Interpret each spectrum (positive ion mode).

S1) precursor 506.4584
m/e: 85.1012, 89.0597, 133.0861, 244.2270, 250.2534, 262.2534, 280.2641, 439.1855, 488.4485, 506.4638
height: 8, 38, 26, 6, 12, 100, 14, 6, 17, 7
label: C6H13+, -, -, C14H30NO2+, C17H32N+, C18H32N+, C18H34NO+, -, -, -
Assignment: Ion C32H60NO3+, likely [M+H]+ of C32H59NO3; structure open. Estimated probability 0.93. RT = 5.7 min Energy setting: 35.

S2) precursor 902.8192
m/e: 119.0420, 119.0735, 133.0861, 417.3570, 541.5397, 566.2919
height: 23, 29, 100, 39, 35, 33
label: -, -, -, C24H49O5+, -, -
Assignment: The ion is C57H108NO6+. Estimated probability 1.00. RT = 5.7 min Energy setting: 35.

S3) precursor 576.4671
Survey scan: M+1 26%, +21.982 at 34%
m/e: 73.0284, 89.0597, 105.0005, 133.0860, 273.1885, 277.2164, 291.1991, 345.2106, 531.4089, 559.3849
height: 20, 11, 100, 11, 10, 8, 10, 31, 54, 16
label: C3H5O2+, -, C3H5O2S+, -, C15H29O2S+, C18H29O2+, C15H31O3S+, -, C30H59O5S+ (loss of C2H7N), -
Assignment: Ion C32H66NO5S+, likely [M+NH4]+ of C32H62O5S; structure open. Class: Carboxylic acids and derivatives. Estimated probability 0.91. RT = 5.7 min Energy setting: 35.

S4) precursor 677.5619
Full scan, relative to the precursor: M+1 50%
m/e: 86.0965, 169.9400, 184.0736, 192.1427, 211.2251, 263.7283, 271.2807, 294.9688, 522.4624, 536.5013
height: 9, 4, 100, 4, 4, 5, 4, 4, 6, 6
label: C5H12N+, -, C5H15NO4P+, -, -, -, -, -, -, -
Assignment: Fragments are those of a sphingomyelin. Mass fits SM 32:0;O2, C37H77N2O6P, as [M+H]+. RT = 5.7 min Energy setting: 35.

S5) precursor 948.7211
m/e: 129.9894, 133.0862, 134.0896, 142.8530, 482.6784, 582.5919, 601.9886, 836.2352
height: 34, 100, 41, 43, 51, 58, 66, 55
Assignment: Not annotated. RT = 5.9 min Energy setting: 35.

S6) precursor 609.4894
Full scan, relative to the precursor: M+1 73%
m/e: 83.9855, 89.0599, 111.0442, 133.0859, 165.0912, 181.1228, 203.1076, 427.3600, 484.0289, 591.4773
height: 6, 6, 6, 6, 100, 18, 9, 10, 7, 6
label: -, -, C6H7O2+, -, C10H13O2+, C11H17O2+, C13H15O2+, -, -, C40H63O3+ (loss of H2O)
Assignment: The ion is C40H65O4+. Estimated probability 0.92. RT = 6.0 min Energy setting: 35.

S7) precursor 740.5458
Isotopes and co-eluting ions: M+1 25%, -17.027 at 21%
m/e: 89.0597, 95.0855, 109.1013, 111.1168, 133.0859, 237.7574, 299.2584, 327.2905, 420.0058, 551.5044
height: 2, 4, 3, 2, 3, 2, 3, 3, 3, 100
label: -, -, -, -, -, -, -, -, -, C35H67O4+
Assignment: Fragments are those of a phosphatidylglycerol (or its isomer BMP). Mass fits PG 32:0, C38H75O10P, as [M+NH4]+. Only the total of carbons and double bonds is known. RT = 6.0 min Energy setting: 35.

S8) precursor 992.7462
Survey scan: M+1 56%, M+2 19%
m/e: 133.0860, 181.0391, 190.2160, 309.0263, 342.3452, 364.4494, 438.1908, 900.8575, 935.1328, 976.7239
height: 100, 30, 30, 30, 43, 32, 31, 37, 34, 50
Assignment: No annotation. RT = 6.0 min Energy setting: 35.

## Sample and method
Species: Homo sapiens
Instrument: Obitrap ID-X Tribrid
This injection: time: 219 days post-mortem; method: reversed-phase C18, positive ESI, lipidomics; decomposition stage: Skeletonised; clinical group: deceased body donor; material: tibial bone
Data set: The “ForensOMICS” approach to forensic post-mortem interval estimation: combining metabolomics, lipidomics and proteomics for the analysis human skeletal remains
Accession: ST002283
